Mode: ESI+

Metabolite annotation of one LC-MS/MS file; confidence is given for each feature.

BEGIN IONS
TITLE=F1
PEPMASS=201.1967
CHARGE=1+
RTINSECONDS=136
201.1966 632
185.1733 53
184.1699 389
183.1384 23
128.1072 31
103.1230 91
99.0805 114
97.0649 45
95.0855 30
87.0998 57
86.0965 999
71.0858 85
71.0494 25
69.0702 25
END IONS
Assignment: Level 2: C11H24N2O | [M+H]+ | C(CCN)CCNC(=O)CCCCC.
Peak assignments: 69.0702 C5H9+; 71.0858 C5H11+ from *CCCCC; 86.0965 C5H12N+ from *CCCCCN; 99.0805 C6H11O+ from *C(=O)CCCCC; 103.1230 C5H15N2+ from *NCCCCCN; 128.1072 C7H14NO+ from *CNC(=O)CCCCC; 184.1699 C11H22NO+ (NH3 lost); 201.1966 precursor

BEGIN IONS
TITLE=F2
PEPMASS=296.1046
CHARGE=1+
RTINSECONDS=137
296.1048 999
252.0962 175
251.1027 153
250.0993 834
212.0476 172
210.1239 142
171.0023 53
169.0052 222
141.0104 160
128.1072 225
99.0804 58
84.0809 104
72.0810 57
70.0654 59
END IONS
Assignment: Likely formula C15H18ClNO3 ([M+H]+, ion C15H19ClNO3+). Likely class: Carboxylic acids and derivatives. Estimated probability 0.93.
Peak assignments: 70.0654 C4H8N+; 72.0810 C4H10N+; 84.0809 C5H10N+; 99.0804 C6H11O+; 128.1072 C7H14NO+; 141.0104 C7H6ClO+; 169.0052 C8H6ClO2+; 212.0476 C10H11ClNO2+ (C5H8O lost); 250.0993 C14H17ClNO+ (CH2O2 lost); 296.1048 precursor

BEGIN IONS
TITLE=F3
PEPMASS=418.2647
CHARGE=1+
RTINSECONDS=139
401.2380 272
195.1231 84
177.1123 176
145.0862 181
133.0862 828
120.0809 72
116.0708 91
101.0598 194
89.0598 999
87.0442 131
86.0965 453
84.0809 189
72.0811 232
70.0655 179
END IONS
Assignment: Composition C17H40NO10+; not identified further. Estimated probability 0.99.
Peak assignments: 87.0442 C4H7O2+; 89.0598 C4H9O2+; 101.0598 C5H9O2+; 133.0862 C6H13O3+; 145.0862 C7H13O3+; 177.1123 C8H17O4+; 195.1231 C8H19O5+; 401.2380 C17H37O10+ (NH3 lost)

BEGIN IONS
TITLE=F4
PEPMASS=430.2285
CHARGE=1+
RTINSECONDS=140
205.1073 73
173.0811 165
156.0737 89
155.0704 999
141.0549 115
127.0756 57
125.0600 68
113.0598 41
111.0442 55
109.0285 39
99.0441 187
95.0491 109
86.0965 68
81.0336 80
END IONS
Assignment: Likely formula C17H32O11 ([M+NH4]+, ion C17H36NO11+). Likely class: Organooxygen compounds. Estimated probability 0.94.
Peak assignments: 81.0336 C5H5O+; 95.0491 C6H7O+; 99.0441 C5H7O2+; 111.0442 C6H7O2+; 113.0598 C6H9O2+; 125.0600 C7H9O2+; 127.0756 C7H11O2+; 141.0549 C7H9O3+; 155.0704 C8H11O3+; 173.0811 C8H13O4+; 205.1073 C9H17O5+

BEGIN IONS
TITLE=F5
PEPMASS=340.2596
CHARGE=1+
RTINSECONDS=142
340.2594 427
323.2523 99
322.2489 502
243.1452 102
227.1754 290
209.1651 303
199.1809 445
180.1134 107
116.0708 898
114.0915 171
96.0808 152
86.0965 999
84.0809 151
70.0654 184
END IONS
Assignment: Tentative composition C18H34N3O3+. Estimated probability 0.87.
Peak assignments: 70.0654 C4H8N+; 84.0809 C5H10N+; 86.0965 C5H12N+; 96.0808 C6H10N+; 114.0915 C6H12NO+; 116.0708 C5H10NO2+; 180.1134 C9H14N3O+; 199.1809 C11H23N2O+; 209.1651 C12H21N2O+; 227.1754 C12H23N2O2+; 322.2489 C18H32N3O2+ (H2O lost); 340.2594 precursor
Chance of each structure for C18H33N3O3 [M+H]+: 38% O=C1CCCCCNC(=O)CCCCCNC(=O)CCCCCN1; 62% not listed

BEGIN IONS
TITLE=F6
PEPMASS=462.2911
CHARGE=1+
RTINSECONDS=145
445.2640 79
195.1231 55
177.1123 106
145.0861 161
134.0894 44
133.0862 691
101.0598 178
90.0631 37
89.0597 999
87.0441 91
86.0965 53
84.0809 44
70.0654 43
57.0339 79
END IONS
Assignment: Composition C19H44NO11+; not identified further. Likely class: Glycerolipids. Estimated probability 0.99.
Peak assignments: 57.0339 C3H5O+; 87.0441 C4H7O2+; 89.0597 C4H9O2+; 101.0598 C5H9O2+; 133.0862 C6H13O3+; 145.0861 C7H13O3+; 177.1123 C8H17O4+; 195.1231 C8H19O5+; 445.2640 C19H41O11+ (NH3 lost)

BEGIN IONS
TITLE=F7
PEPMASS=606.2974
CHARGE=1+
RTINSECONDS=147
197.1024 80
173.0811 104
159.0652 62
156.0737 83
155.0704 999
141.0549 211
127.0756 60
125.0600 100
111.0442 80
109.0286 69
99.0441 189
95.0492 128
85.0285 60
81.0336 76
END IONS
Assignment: Likely formula C24H44O16 ([M+NH4]+, ion C24H48NO16+). Likely class: Organooxygen compounds. Estimated probability 0.94.
Peak assignments: 81.0336 C5H5O+; 85.0285 C4H5O2+; 95.0492 C6H7O+; 99.0441 C5H7O2+; 109.0286 C6H5O2+; 111.0442 C6H7O2+; 125.0600 C7H9O2+; 127.0756 C7H11O2+; 141.0549 C7H9O3+; 155.0704 C8H11O3+; 159.0652 C7H11O4+; 173.0811 C8H13O4+; 197.1024 C7H17O6+
Chance of each structure for C24H44O16 [M+NH4]+: 44% COCC1OC(OC2C(COC)OC(OC3C(COC)OC(O)C(OC)C3O)C(OC)C2O)C(OC)C(O)C1O; 8% COC1C(O)OC(CO)C(OC2OC(CO)C(OC3OC(CO)C(O)C(OC)C3OC)C(OC)C2OC)C1OC; 6% COCC1OC(OC2C(COC)OC(OC3C(COC)OC(O)C(O)C3OC)C(O)C2OC)C(O)C(OC)C1O; 42% not listed

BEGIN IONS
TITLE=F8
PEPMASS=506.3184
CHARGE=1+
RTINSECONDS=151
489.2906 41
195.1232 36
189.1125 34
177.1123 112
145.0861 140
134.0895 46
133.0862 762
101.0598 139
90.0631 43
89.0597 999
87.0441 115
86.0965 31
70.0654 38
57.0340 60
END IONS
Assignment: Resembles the [M+NH4]+ spectrum of undecaethylene glycol (OCCOCCOCCOCCOCCOCCOCCOCCOCCOCCOCCO, m/z 520.3328); the precursor differs by -CH2. That gives C21H44O12 ([M+NH4]+). Reads as one CH2 fewer (demethylated form or lower homolog). The link is tentative.
Peak assignments: 87.0441 C4H7O2+; 89.0597 C4H9O2+; 133.0862 C6H13O3+; 177.1123 C8H17O4+; 489.2906 C21H45O12+ (NH3 lost)

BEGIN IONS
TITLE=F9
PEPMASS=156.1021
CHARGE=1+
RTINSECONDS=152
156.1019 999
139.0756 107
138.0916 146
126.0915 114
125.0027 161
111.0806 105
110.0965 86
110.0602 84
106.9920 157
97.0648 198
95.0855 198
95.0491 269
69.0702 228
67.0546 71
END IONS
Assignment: Composition C8H14NO2+; not identified further. Estimated probability 1.00.
Peak assignments: 67.0546 C5H7+ (C3H7NO2 lost); 69.0702 C5H9+ (C3H5NO2 lost); 95.0491 C6H7O+ (C2H7NO lost); 95.0855 C7H11+ (CH3NO2 lost); 97.0648 C6H9O+ (C2H5NO lost); 110.0602 C6H8NO+ (C2H6O lost); 110.0965 C7H12N+ (CH2O2 lost); 111.0806 C7H11O+ (CH3NO lost); 126.0915 C7H12NO+ (CH2O lost); 138.0916 C8H12NO+ (H2O lost); 139.0756 C8H11O2+ (NH3 lost); 156.1019 precursor

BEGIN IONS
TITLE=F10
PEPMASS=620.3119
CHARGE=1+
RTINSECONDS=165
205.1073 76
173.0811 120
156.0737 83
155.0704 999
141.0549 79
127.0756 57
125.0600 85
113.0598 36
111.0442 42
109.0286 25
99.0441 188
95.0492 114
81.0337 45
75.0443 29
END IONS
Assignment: Likely formula C25H46O16 ([M+NH4]+, ion C25H50NO16+). Estimated probability 0.91.
Peak assignments: 81.0337 C5H5O+; 95.0492 C6H7O+; 99.0441 C5H7O2+; 111.0442 C6H7O2+; 125.0600 C7H9O2+; 127.0756 C7H11O2+; 141.0549 C7H9O3+; 155.0704 C8H11O3+; 173.0811 C8H13O4+; 205.1073 C9H17O5+
Chance of each structure for C25H46O16 [M+NH4]+: 4% COCC1OC(OC2C(COC)OC(OC)C(OC)C2OC)C(OC)C(OC)C1OC1OC(CO)C(O)C(O)C1O; 4% COCC1OC(CO)C(OCC2OC(CO)C(COCC3OC(CO)C(COC)C(O)C3O)C(O)C2O)C(O)C1O; 3% COCC1OC(O)C(OC)C(OC)C1OC1OC(COC)C(OC2OC(CO)C(O)C(OC)C2O)C(OC)C1OC (in silico); 89% not listed

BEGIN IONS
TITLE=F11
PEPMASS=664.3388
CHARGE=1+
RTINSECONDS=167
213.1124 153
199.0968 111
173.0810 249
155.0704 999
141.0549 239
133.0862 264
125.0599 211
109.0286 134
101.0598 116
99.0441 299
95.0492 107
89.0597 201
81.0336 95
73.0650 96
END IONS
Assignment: Likely formula C27H50O17 ([M+NH4]+, ion C27H54NO17+). Estimated probability 0.89.
Peak assignments: 73.0650 C4H9O+; 81.0336 C5H5O+; 89.0597 C4H9O2+; 95.0492 C6H7O+; 99.0441 C5H7O2+; 101.0598 C5H9O2+; 109.0286 C6H5O2+; 125.0599 C7H9O2+; 133.0862 C6H13O3+; 141.0549 C7H9O3+; 155.0704 C8H11O3+; 173.0810 C8H13O4+; 199.0968 C10H15O4+; 213.1124 C11H17O4+

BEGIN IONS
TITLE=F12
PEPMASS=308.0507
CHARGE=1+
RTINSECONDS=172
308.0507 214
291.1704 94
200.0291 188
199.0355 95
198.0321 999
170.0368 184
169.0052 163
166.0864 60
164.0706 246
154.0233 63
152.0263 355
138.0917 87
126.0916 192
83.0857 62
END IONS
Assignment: Formula C15H14ClNO2S, ion [M+H]+. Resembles Clopidogrel carboxylic acid (O=C(O)C(c1ccccc1Cl)N1CCc2sccc2C1) but not peak for peak; possibly an isomer. (Organic acids and derivatives > Carboxylic acids and derivatives).
Peak assignments: 152.0263 C8H7ClN+; 169.0052 C8H6ClO2+; 170.0368 C8H9ClNO+; 198.0321 C9H9ClNO2+; 308.0507 precursor

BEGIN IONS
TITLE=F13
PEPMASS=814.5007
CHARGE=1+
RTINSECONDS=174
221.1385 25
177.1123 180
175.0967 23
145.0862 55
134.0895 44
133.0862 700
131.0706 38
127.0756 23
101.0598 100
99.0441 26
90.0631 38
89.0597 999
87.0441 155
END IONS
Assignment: Likely formula C35H72O19 ([M+NH4]+, ion C35H76NO19+). Estimated probability 0.90.
Peak assignments: 87.0441 C4H7O2+; 89.0597 C4H9O2+; 101.0598 C5H9O2+; 133.0862 C6H13O3+; 145.0862 C7H13O3+; 177.1123 C8H17O4+
Chance of each structure for C35H72O19 [M+NH4]+: 8% OCCOCCOCCOCCOCCOCCOCCOCCOCCOCCOCCOCCOCCOCCOCCOCCOCC(O)CO (in silico); 5% OCCOCCOCCOCCOCC(COCCOCCOCCO)(COCCOCCOCCOCCO)COCCOCCOCCOCCO; 87% not listed

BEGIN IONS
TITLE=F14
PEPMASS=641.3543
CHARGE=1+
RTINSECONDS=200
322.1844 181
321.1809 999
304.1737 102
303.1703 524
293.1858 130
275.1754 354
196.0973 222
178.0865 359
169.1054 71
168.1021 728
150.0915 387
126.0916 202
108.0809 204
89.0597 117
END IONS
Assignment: Composition C34H49N4O8+; not identified further. This ion alone may not settle the call. Estimated probability 0.90.
Peak assignments: 108.0809 C7H10N+; 126.0916 C7H12NO+; 150.0915 C9H12NO+; 168.1021 C9H14NO2+; 178.0865 C10H12NO2+; 196.0973 C10H14NO3+; 275.1754 C16H23N2O2+; 293.1858 C16H25N2O3+; 303.1703 C17H23N2O3+; 321.1809 C17H25N2O4+

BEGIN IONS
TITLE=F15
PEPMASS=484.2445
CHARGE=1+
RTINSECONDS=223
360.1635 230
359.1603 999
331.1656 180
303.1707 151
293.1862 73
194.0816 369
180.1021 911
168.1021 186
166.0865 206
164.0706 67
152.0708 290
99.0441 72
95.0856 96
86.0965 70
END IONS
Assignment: Composition C26H34N3O6+; not identified further. Likely class: Tetrapyrroles and derivatives. May be an in-source fragment. Estimated probability 0.97.
Peak assignments: 86.0965 C5H12N+; 95.0856 C7H11+; 99.0441 C5H7O2+; 152.0708 C8H10NO2+; 164.0706 C9H10NO2+; 166.0865 C9H12NO2+; 168.1021 C9H14NO2+; 180.1021 C10H14NO2+; 194.0816 C10H12NO3+; 293.1862 C16H25N2O3+; 303.1707 C17H23N2O3+; 331.1656 C18H23N2O4+; 359.1603 C19H23N2O5+

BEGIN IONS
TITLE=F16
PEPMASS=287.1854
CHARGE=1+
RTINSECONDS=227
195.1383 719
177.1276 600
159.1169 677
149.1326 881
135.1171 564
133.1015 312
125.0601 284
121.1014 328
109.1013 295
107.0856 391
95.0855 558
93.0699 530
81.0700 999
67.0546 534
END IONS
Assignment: Composition C15H27O5+; not identified further. Estimated probability 0.97.
Peak assignments: 67.0546 C5H7+; 81.0700 C6H9+; 93.0699 C7H9+; 95.0855 C7H11+; 107.0856 C8H11+; 109.1013 C8H13+; 121.1014 C9H13+; 125.0601 C7H9O2+; 133.1015 C10H13+; 135.1171 C10H15+; 149.1326 C11H17+; 159.1169 C12H15+; 177.1276 C12H17O+; 195.1383 C12H19O2+ (C3H8O3 lost)

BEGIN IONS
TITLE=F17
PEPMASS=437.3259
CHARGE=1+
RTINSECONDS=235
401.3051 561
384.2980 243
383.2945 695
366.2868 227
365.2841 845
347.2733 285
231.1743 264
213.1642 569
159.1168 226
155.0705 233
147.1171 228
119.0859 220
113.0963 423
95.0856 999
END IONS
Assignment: Likely formula C26H44O5 ([M+H]+, ion C26H45O5+). Likely class: Steroids and steroid derivatives. Estimated probability 0.77.
Peak assignments: 95.0856 C7H11+; 113.0963 C7H13O+; 119.0859 C9H11+; 147.1171 C11H15+; 155.0705 C8H11O3+; 159.1168 C12H15+; 213.1642 C16H21+; 231.1743 C16H23O+; 347.2733 C26H35+ (H10O5 lost); 365.2841 C26H37O+ (H8O4 lost); 383.2945 C26H39O2+ (3 H2O lost); 401.3051 C26H41O3+ (2 H2O lost)

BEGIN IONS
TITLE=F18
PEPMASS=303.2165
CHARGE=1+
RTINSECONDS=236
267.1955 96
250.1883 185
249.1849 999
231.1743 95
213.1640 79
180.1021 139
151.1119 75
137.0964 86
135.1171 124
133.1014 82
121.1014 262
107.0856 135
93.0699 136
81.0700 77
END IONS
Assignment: Level 3: related to the [M+H]+ ion of 13,14-dihydro Prostaglandin E1, CCCCCC(O)CCC1C(O)CC(=O)C1CCCCCCC(=O)O, with -C4H6 (-54.0470 Da). So [M+H]+ of C16H30O5. The formula is firmer than the structure.
Peak assignments: 81.0700 C6H9+; 93.0699 C7H9+; 107.0856 C8H11+; 121.1014 C9H13+; 133.1014 C10H13+; 135.1171 C10H15+; 151.1119 C10H15O+; 213.1640 C16H21+ (H10O5 lost); 231.1743 C16H23O+ (H8O4 lost); 249.1849 C16H25O2+ (3 H2O lost); 267.1955 C16H27O3+ (2 H2O lost)

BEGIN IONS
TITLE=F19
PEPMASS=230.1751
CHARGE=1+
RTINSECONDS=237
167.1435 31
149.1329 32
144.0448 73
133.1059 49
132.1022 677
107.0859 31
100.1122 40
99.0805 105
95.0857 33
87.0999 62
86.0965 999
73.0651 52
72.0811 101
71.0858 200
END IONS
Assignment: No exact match. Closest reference: Leu-C7:0, CCCCCCC(=O)NC(CC(C)C)C(=O)O ([M+H]+ 244.1907), shifted by -14.0157 (-CH2). Likely C12H23NO3, observed as [M+H]+. Reads as one CH2 fewer (demethylated form or lower homolog). Treat the relationship as a lead only.
Peak assignments: 71.0858 C5H11+; 72.0811 C4H10N+; 86.0965 C5H12N+; 95.0857 C7H11+; 99.0805 C6H11O+; 132.1022 C6H14NO2+ (C6H10O lost)

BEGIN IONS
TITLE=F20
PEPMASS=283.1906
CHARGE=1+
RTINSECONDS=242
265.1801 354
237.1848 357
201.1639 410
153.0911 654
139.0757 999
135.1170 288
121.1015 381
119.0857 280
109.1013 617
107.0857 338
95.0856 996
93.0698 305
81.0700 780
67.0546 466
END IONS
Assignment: Composition C16H27O4+; not identified further. Estimated probability 0.99.
Peak assignments: 67.0546 C5H7+; 81.0700 C6H9+; 93.0698 C7H9+; 95.0856 C7H11+; 107.0857 C8H11+; 109.1013 C8H13+; 119.0857 C9H11+; 121.1015 C9H13+; 135.1170 C10H15+; 139.0757 C8H11O2+; 153.0911 C9H13O2+; 201.1639 C15H21+ (CH6O4 lost); 237.1848 C15H25O2+ (CH2O2 lost); 265.1801 C16H25O3+ (H2O lost)

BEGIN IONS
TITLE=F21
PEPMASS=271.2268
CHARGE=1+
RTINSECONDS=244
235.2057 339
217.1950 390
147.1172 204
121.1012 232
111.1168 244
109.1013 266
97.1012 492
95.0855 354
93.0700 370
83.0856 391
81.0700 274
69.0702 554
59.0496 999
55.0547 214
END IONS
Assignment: Level 3: related to FA 18:2;O, with -C2H2 (-26.0157 Da). Ion C16H31O3+, neutral C16H30O3. The scaffold is a hypothesis.
Peak assignments: 55.0547 C4H7+; 59.0496 C3H7O+; 69.0702 C5H9+; 81.0700 C6H9+; 83.0856 C6H11+; 93.0700 C7H9+; 95.0855 C7H11+; 97.1012 C7H13+; 109.1013 C8H13+; 111.1168 C8H15+; 121.1012 C9H13+; 147.1172 C11H15+; 217.1950 C16H25+ (3 H2O lost); 235.2057 C16H27O+ (2 H2O lost)

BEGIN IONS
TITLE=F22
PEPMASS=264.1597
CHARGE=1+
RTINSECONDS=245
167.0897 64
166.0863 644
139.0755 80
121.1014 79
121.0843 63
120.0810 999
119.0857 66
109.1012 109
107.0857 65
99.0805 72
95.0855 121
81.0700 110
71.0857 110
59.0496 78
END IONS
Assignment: Formula C15H21NO3, ion [M+H]+. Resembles Phe-C6:0 (CCCCCC(=O)NC(Cc1ccccc1)C(=O)O) but not peak for peak; possibly an isomer.
Peak assignments: 71.0857 C5H11+; 99.0805 C6H11O+; 120.0810 C8H10N+; 166.0863 C9H12NO2+ (C6H10O lost)

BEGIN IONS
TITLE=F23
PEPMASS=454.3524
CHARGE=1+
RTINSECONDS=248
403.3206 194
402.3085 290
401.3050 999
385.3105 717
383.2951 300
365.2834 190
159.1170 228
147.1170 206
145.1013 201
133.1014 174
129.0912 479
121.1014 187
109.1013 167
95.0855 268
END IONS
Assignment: Tentative composition C26H48NO5+. Estimated probability 0.54.
Peak assignments: 95.0855 C7H11+; 109.1013 C8H13+; 121.1014 C9H13+; 129.0912 C7H13O2+; 133.1014 C10H13+; 145.1013 C11H13+; 147.1170 C11H15+; 159.1170 C12H15+; 365.2834 C26H37O+ (H11NO4 lost); 383.2951 C26H39O2+ (H9NO3 lost); 401.3050 C26H41O3+ (2 H2O + NH3 lost)

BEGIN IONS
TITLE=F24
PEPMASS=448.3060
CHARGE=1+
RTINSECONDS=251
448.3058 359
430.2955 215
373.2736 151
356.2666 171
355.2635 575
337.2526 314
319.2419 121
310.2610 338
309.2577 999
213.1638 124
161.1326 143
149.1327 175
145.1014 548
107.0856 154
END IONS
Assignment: Composition C26H42NO5+; not identified further. Estimated probability 1.00.
Peak assignments: 107.0856 C8H11+; 145.1014 C11H13+; 149.1327 C11H17+; 161.1326 C12H17+; 213.1638 C16H21+; 309.2577 C23H33+; 319.2419 C24H31+; 337.2526 C24H33O+; 355.2635 C24H35O2+ (C2H7NO3 lost); 373.2736 C24H37O3+ (C2H5NO2 lost); 430.2955 C26H40NO4+ (H2O lost); 448.3058 precursor

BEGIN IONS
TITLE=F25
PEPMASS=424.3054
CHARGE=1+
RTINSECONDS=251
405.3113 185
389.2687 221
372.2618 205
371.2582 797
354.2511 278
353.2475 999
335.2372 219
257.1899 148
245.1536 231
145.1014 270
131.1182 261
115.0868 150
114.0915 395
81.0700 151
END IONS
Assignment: Composition C24H42NO5+; not identified further. Likely class: Steroids and steroid derivatives. Estimated probability 0.99.
Peak assignments: 81.0700 C6H9+; 145.1014 C11H13+; 335.2372 C24H31O+ (H11NO4 lost); 353.2475 C24H33O2+ (H9NO3 lost); 371.2582 C24H35O3+ (2 H2O + NH3 lost); 389.2687 C24H37O4+ (H2O + NH3 lost)

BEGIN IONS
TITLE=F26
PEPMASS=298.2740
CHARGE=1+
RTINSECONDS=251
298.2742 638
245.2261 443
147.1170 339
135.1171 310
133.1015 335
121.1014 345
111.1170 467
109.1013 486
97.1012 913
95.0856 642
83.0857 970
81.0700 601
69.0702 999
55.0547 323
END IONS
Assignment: Composition C18H36NO2+; not identified further. Estimated probability 1.00.
Peak assignments: 55.0547 C4H7+; 69.0702 C5H9+; 81.0700 C6H9+; 83.0857 C6H11+; 95.0856 C7H11+; 97.1012 C7H13+; 109.1013 C8H13+; 111.1170 C8H15+; 121.1014 C9H13+; 133.1015 C10H13+; 135.1171 C10H15+; 147.1170 C11H15+; 245.2261 C18H29+ (2 H2O + NH3 lost); 298.2742 precursor

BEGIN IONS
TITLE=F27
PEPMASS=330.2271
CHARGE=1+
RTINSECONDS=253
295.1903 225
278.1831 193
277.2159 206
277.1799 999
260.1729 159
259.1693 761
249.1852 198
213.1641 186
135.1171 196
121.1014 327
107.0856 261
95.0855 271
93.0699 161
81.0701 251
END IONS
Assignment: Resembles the [M+NH4]+ spectrum of alprostadil (CCCCCC(O)C=CC1C(O)CC(=O)C1CCCCCCC(=O)O, m/z 372.2744); the precursor differs by -C3H6. Formula C17H28O5, [M+NH4]+. Treat the relationship as a lead only.
Peak assignments: 81.0701 C6H9+; 93.0699 C7H9+; 95.0855 C7H11+; 121.1014 C9H13+; 135.1171 C10H15+; 213.1641 C16H21+; 249.1852 C16H25O2+ (CH7NO3 lost); 259.1693 C17H23O2+ (H9NO3 lost); 277.1799 C17H25O3+ (2 H2O + NH3 lost); 295.1903 C17H27O4+ (H2O + NH3 lost)

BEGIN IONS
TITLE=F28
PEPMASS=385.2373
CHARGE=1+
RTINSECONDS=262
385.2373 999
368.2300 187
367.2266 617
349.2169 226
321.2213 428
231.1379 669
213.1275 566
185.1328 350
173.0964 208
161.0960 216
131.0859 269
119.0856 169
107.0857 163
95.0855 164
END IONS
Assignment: Composition C24H33O4+; not identified further. Likely class: Steroids and steroid derivatives. Estimated probability 1.00.
Peak assignments: 95.0855 C7H11+; 107.0857 C8H11+; 119.0856 C9H11+; 131.0859 C10H11+; 161.0960 C11H13O+; 173.0964 C12H13O+; 185.1328 C14H17+; 213.1275 C15H17O+; 231.1379 C15H19O2+; 321.2213 C23H29O+ (CH2O2 + H2O lost); 349.2169 C24H29O2+ (2 H2O lost); 367.2266 C24H31O3+ (H2O lost); 385.2373 precursor
Chance of each structure for C24H32O4 [M+H]+: 24% CC(CCC(=O)O)C1CCC2C3C=CC4=CC(=O)CCC4(C)C3CC(=O)C12C; 76% not listed

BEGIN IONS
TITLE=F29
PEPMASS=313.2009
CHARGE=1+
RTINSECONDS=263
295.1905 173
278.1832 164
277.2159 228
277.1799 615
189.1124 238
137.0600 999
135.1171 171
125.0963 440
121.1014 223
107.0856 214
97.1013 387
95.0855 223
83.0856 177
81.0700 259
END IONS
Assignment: Likely formula C17H28O5 ([M+H]+, ion C17H29O5+). Estimated probability 0.87.
Peak assignments: 81.0700 C6H9+; 83.0856 C6H11+; 95.0855 C7H11+; 97.1013 C7H13+; 107.0856 C8H11+; 121.1014 C9H13+; 125.0963 C8H13O+; 135.1171 C10H15+; 137.0600 C8H9O2+; 189.1124 C9H17O4+; 277.1799 C17H25O3+ (2 H2O lost); 295.1905 C17H27O4+ (H2O lost)
Chance of each structure for C17H28O5 [M+H]+: 46% 11-(2-hydroxy-3,4-dimethyl-5-oxofuran-2-yl)undecanoic acid, CC1=C(C)C(O)(CCCCCCCCCCC(=O)O)OC1=O; 54% not listed

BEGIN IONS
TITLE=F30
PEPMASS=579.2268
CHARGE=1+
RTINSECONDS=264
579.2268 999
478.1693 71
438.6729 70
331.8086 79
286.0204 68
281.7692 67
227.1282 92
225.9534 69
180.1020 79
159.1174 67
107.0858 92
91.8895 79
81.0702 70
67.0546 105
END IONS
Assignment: Likely formula C33H33FN2O5 ([M+Na]+, ion C33H33FN2NaO5+). This ion alone may not settle the call. Estimated probability 0.92.
Peak assignments: 67.0546 C5H7+; 81.0702 C6H9+; 107.0858 C8H11+; 180.1020 C10H14NO2+; 227.1282 C12H19O4+; 478.1693 C30H23FN2O3+•; 579.2268 precursor
